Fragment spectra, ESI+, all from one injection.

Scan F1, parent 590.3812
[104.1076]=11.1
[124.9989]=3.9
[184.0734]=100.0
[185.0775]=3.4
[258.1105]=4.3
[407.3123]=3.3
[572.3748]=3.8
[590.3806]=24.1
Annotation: Ion C30H57NO8P+, likely [M+H]+ of C30H56NO8P; structure open. Estimated probability 0.98. RT = 417 s.
Fragment ions: 104.1076 C5H14NO+ | 184.0734 C5H15NO4P+ | 258.1105 C8H21NO6P+ | 590.3806 C30H57NO8P+ (precursor)
Possible structures for C30H56NO8P [M+H]+ (probability): CCCCCc1oc(CCCCCCCCCCC(=O)OCC(O)COP(=O)([O-])OCC[N+](C)(C)C)c(C)c1C (in silico) 13% | CCCCCc1oc(CCCCCCCCCCC(=O)OC(CO)COP(=O)([O-])OCC[N+](C)(C)C)c(C)c1C (in silico) 7% | none of these 80%

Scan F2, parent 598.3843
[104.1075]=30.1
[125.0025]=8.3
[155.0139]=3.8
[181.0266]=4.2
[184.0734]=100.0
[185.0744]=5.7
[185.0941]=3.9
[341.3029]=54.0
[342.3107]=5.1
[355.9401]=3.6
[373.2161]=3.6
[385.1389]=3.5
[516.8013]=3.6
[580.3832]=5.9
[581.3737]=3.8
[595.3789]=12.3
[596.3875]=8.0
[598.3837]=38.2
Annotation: LPC 24:5, C32H56NO7P, [M+H]+; lysophosphatidylcholine by its class-specific fragments. RT = 419 s.
Fragment ions: 104.1075 C5H14NO+ | 181.0266 C5H10O5P+ | 184.0734 C5H15NO4P+ | 598.3837 C32H57NO7P+ (precursor)

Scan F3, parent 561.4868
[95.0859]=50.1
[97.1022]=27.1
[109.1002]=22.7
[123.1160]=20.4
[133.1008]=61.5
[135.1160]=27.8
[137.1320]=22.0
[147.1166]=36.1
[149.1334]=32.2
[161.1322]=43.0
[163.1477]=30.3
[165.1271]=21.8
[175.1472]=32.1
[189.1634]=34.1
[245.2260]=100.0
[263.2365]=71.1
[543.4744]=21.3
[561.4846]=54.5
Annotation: C36H64O4, [M+H]+: *OC(CC=CCCCCCCCC(=O)O)CCCCCC with * = one 18:2 acyl chain or an isomer (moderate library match). RT = 477 s.
Fragment ions: 147.1166 C11H15+ | 149.1334 C11H17+ | 161.1322 C12H17+ | 163.1477 C12H19+ | 165.1271 C11H17O+ | 189.1634 C14H21+ | 245.2260 C18H29+ | 263.2365 C18H31O+ | 561.4846 C36H65O4+ (precursor)

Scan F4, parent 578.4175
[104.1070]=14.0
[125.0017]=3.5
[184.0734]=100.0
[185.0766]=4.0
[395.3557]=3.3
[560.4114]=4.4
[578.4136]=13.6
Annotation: LPC 22:1, C30H60NO7P, [M+H]+; lysophosphatidylcholine by its class-specific fragments. RT = 481 s.
Fragment ions: 104.1070 C5H14NO+ | 184.0734 C5H15NO4P+ | 578.4136 C30H61NO7P+ (precursor)

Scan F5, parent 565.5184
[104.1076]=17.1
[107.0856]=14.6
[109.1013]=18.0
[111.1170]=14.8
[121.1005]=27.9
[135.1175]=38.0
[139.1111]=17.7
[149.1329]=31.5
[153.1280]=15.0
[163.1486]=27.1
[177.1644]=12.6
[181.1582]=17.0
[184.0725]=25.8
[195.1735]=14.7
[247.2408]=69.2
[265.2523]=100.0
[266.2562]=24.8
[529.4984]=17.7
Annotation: Ion formula C36H69O4+; adduct and structure open. Estimated probability 1.00. RT = 503 s.
Fragment ions: 107.0856 C8H11+ | 109.1013 C8H13+ | 111.1170 C8H15+ | 121.1005 C9H13+ | 135.1175 C10H15+ | 139.1111 C9H15O+ | 149.1329 C11H17+ | 153.1280 C10H17O+ | 163.1486 C12H19+ | 177.1644 C13H21+ | 181.1582 C12H21O+ | 195.1735 C13H23O+ | 265.2523 C18H33O+ | 529.4984 C36H65O2+ (2 H2O lost)

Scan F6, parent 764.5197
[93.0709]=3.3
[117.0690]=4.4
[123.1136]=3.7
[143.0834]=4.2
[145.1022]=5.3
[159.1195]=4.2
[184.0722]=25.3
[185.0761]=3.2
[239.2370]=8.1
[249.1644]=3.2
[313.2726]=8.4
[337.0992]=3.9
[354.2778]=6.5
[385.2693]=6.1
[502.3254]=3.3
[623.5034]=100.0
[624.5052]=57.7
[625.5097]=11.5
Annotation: Ion formula C43H75NO8P+; adduct and structure open. Class: Glycerophospholipids. Estimated probability 0.99. RT = 509 s.
Fragment ions: 117.0690 C9H9+ | 145.1022 C11H13+ | 184.0722 C9H12O4+• | 239.2370 C16H31O+ | 354.2778 C17H41NO4P+ | 623.5034 C41H67O4+

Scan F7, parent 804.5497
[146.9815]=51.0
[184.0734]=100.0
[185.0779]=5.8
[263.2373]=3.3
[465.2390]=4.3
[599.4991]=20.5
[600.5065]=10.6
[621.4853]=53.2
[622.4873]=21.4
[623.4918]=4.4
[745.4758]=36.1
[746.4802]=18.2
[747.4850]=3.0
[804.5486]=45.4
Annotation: Ion formula C44H80NNaO8P+; adduct and structure open. Class: Glycerophospholipids. Estimated probability 0.98. RT = 510 s.
Fragment ions: 146.9815 C2H5NaO4P+ | 599.4991 C37H68NaO4+ | 745.4758 C41H71NaO8P+ (C3H9N lost) | 804.5486 C44H80NNaO8P+ (precursor)

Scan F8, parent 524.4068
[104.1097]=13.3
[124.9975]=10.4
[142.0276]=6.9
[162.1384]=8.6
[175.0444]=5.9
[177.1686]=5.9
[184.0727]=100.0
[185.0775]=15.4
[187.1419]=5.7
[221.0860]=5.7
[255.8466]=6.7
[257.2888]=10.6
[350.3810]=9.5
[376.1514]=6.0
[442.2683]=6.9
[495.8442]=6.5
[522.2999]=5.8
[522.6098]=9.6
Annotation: Ion C27H59NO6P+, likely [M+H]+ of C27H58NO6P; structure open. Class: Glycerophospholipids. Estimated probability 0.99. RT = 522 s.
Fragment ions: 184.0727 C5H15NO4P+
Possible structures for C27H58NO6P [M+H]+ (probability): Edelfosine, CCCCCCCCCCCCCCCCCCOCC(COP(=O)([O-])OCC[N+](C)(C)C)OC 47% | none of these 53%

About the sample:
Organism: Mus musculus
MS platform: impact
Material: caecum tissue
Method: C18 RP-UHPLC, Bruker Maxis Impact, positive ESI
Health: colorectal cancer
Extract: methanol-water (1:1)
Title: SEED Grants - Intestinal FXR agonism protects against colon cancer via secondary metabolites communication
Tags: SEED Grants, Mouse, GNPS, Metabolomics
